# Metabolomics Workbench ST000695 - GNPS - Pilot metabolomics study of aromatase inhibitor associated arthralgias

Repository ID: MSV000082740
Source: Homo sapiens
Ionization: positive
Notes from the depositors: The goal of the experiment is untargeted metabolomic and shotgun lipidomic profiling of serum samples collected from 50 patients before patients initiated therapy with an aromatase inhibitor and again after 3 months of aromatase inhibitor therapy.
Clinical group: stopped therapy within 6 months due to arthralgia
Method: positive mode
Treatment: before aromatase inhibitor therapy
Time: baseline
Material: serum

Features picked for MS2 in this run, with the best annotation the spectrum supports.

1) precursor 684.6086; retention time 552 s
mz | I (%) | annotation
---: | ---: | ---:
369.3472 | 2 | 
383.3142 | 8 | C23H43O4+
411.3456 | 49 | C25H47O4+
439.3763 | 15 | C27H51O4+
467.4083 | 14 | C29H55O4+
495.4355 | 5 | 
523.4702 | 9 | C33H63O4+
551.4996 | 32 | 
579.5321 | 2 | 
684.6052 | 100 | 
Result: [M+NH4]+ of TG 38:0, C41H78O6 (rule-based lipid annotation).

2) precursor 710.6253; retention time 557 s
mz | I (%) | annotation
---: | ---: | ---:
369.3520 | 8 | C27H45+
411.3445 | 28 | 
437.3619 | 30 | C27H49O4+
439.3768 | 7 | C27H51O4+
465.3917 | 9 | 
493.4254 | 5 | C31H57O4+
549.4862 | 11 | C35H65O4+
577.5173 | 24 | C37H69O4+
669.2335 | 5 | 
710.6271 | 100 | C43H84NO6+ precursor
Result: Level 3: TG 40:1 | C43H80O6 | [M+NH4]+.

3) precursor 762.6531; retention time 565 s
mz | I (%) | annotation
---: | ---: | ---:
465.3895 | 10 | 
467.4065 | 6 | 
489.3925 | 9 | C31H53O4+
491.4088 | 9 | C31H55O4+
517.4247 | 5 | C33H57O4+
547.4687 | 13 | 
573.4838 | 6 | 
575.5000 | 14 | 
680.6193 | 6 | C42H82NO5+ (loss of C5H6O)
762.6552 | 100 | C47H88NO6+ precursor
Result: Precursor ion composition C47H88NO6+; no structure assigned.

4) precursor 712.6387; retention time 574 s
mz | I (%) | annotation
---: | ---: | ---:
411.3461 | 22 | C25H47O4+
439.3763 | 49 | 
467.4081 | 15 | C29H55O4+
495.4341 | 13 | 
495.4674 | 3 | 
523.4686 | 15 | 
551.4987 | 19 | 
579.5292 | 26 | 
607.5541 | 4 | 
712.6400 | 100 | C43H86NO6+ precursor
Result: Level 3: TG 40:0 | C43H82O6 | [M+NH4]+.

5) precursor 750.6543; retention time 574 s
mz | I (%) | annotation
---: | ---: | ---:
451.3711 | 9 | 
465.3938 | 4 | C29H53O4+
477.3967 | 18 | C30H53O4+
479.4115 | 15 | C30H55O4+
494.4909 | 5 | 
505.4215 | 6 | 
521.4561 | 5 | C33H61O4+
549.4865 | 48 | C35H65O4+
577.5198 | 5 | C37H69O4+
750.6555 | 100 | C46H88NO6+ precursor
Result: Level 3: TG 43:2 | C46H84O6 | [M+NH4]+. Sum composition; the individual chains are not resolved.

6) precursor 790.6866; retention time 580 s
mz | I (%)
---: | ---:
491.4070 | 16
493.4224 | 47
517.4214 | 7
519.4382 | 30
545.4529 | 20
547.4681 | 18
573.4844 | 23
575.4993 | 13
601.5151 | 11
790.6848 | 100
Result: Lipid: TG 46:3 (C49H88O6, [M+NH4]+).

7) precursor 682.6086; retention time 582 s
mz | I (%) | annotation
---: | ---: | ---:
243.2102 | 3 | 
259.2355 | 3 | 
279.2284 | 5 | 
297.2414 | 11 | C18H33O3+
313.2728 | 3 | 
369.3502 | 100 | C27H45+
647.6202 | 3 | 
665.4672 | 4 | 
665.5731 | 12 | 
682.6154 | 21 | C45H80NO3+ precursor
Result: Lipid CE 18:2;O (C45H76O3, [M+NH4]+); chains and positions are not fixed.

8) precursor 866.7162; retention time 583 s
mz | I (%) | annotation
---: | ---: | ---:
545.4515 | 5 | 
547.4684 | 12 | 
569.4539 | 7 | 
571.4690 | 10 | 
573.4822 | 7 | 
595.4673 | 8 | 
597.4860 | 3 | C39H65O4+
599.4970 | 5 | 
849.6886 | 11 | 
866.7169 | 100 | C55H96NO6+ precursor
Result: Precursor ion composition C55H96NO6+; no structure assigned.

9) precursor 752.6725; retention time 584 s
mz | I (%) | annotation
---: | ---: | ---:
453.3898 | 15 | 
479.4129 | 18 | C30H55O4+
481.4221 | 9 | 
493.4284 | 9 | C31H57O4+
507.4389 | 14 | C32H59O4+
535.4727 | 7 | C34H63O4+
537.4818 | 7 | 
563.4966 | 8 | 
577.5148 | 11 | 
752.6687 | 100 | 
Result: Precursor ion composition C46H90NO6+; no structure assigned.

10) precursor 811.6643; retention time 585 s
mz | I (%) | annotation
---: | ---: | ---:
184.0730 | 57 | C5H15NO4P+
524.4680 | 7 | 
531.5333 | 3 | 
538.4988 | 2 | 
551.4930 | 3 | 
551.5162 | 3 | C34H67N2O3+
552.5054 | 7 | 
566.5150 | 2 | 
809.0098 | 3 | 
811.6692 | 100 | C47H92N2O6P+ precursor
Result: sphingomyelin; SM 42:3;O2; C47H91N2O6P; [M+H]+.

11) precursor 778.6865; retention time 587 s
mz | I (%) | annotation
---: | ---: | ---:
479.4059 | 8 | 
481.4238 | 11 | C30H57O4+
505.4224 | 7 | 
507.4373 | 12 | 
519.4352 | 10 | 
533.4522 | 7 | 
561.4846 | 8 | 
577.5123 | 6 | 
743.6199 | 14 | 
778.6837 | 100 | 
Result: triacylglycerol; TG 45:2; C48H88O6; [M+NH4]+.

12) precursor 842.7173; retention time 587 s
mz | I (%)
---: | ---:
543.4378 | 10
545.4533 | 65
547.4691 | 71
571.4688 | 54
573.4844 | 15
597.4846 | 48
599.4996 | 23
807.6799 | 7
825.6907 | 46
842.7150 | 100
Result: Level 4: C53H96NO6+.

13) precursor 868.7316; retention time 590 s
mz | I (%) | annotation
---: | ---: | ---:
261.2218 | 6 | C18H29O+
569.4525 | 4 | 
571.4692 | 74 | 
573.4846 | 74 | 
597.4847 | 74 | 
599.5008 | 16 | 
833.6967 | 8 | 
851.7076 | 60 | 
865.9320 | 3 | 
868.7310 | 100 | C55H98NO6+ precursor
Result: Lipid: TG 52:6 (C55H94O6, [M+NH4]+).

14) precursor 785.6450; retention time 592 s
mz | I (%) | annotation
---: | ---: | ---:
124.9973 | 2 | 
184.0731 | 66 | C5H15NO4P+
185.0768 | 8 | 
602.5217 | 1 | 
767.6318 | 3 | 
785.6442 | 100 | 
Result: [M+H]+ of SM 40:2;O2, C45H89N2O6P (rule-based lipid annotation). Sum composition; the individual chains are not resolved.

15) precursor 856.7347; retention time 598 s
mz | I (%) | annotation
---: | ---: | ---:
559.4683 | 18 | 
561.4848 | 18 | 
571.4711 | 3 | C37H63O4+
573.4843 | 3 | 
575.4966 | 4 | 
585.4851 | 4 | 
597.4844 | 12 | 
599.4993 | 13 | 
839.7053 | 13 | 
856.7339 | 100 | C54H98NO6+ precursor
Result: The ion is best explained as C54H98NO6+.

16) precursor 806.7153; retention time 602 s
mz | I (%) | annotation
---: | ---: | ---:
507.4386 | 12 | 
509.4547 | 22 | C32H61O4+
521.4538 | 9 | 
533.4542 | 10 | C34H61O4+
535.4705 | 21 | C34H63O4+
547.4698 | 25 | C35H63O4+
561.4845 | 21 | 
563.5009 | 6 | 
575.5004 | 5 | 
806.7192 | 100 | C50H96NO6+ precursor
Result: Lipid: TG 47:2 (C50H92O6, [M+NH4]+).

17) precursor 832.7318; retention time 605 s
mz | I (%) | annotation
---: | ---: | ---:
533.4535 | 11 | 
535.4693 | 63 | 
547.4702 | 16 | C35H63O4+
559.4697 | 15 | 
561.4852 | 47 | 
573.4854 | 43 | C37H65O4+
575.5000 | 12 | 
587.5007 | 13 | 
815.7056 | 10 | 
832.7316 | 100 | C52H98NO6+ precursor
Result: [M+NH4]+ of TG 49:3, C52H94O6 (rule-based lipid annotation).

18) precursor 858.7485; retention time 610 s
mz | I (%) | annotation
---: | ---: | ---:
559.4698 | 13 | C36H63O4+
561.4855 | 42 | C36H65O4+
563.5024 | 15 | C36H67O4+
573.4845 | 13 | 
585.4835 | 7 | 
587.5011 | 9 | C38H67O4+
599.5012 | 25 | C39H67O4+
601.5164 | 15 | 
841.7247 | 15 | C54H97O6+ (loss of NH3)
858.7491 | 100 | C54H100NO6+ precursor
Result: Level 3: TG 51:4 | C54H96O6 | [M+NH4]+.

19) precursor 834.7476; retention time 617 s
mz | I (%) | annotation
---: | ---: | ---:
535.4706 | 47 | C34H63O4+
537.4863 | 49 | C34H65O4+
547.4716 | 8 | C35H63O4+
549.4865 | 24 | C35H65O4+
561.4862 | 62 | C36H65O4+
563.5018 | 42 | C36H67O4+
575.5020 | 62 | C37H67O4+
577.5146 | 7 | 
589.5159 | 12 | 
834.7498 | 100 | C52H100NO6+ precursor
Result: triacylglycerol; TG 49:2; C52H96O6; [M+NH4]+.

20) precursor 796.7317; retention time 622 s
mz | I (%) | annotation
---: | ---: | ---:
239.2350 | 1 | 
495.4393 | 5 | C31H59O4+
523.4697 | 100 | 
537.4857 | 1 | 
551.5005 | 46 | 
579.5294 | 4 | 
796.7368 | 90 | C49H98NO6+ precursor
Result: Level 3: TG 46:0 | C49H94O6 | [M+NH4]+. Only the total of carbons and double bonds is known.
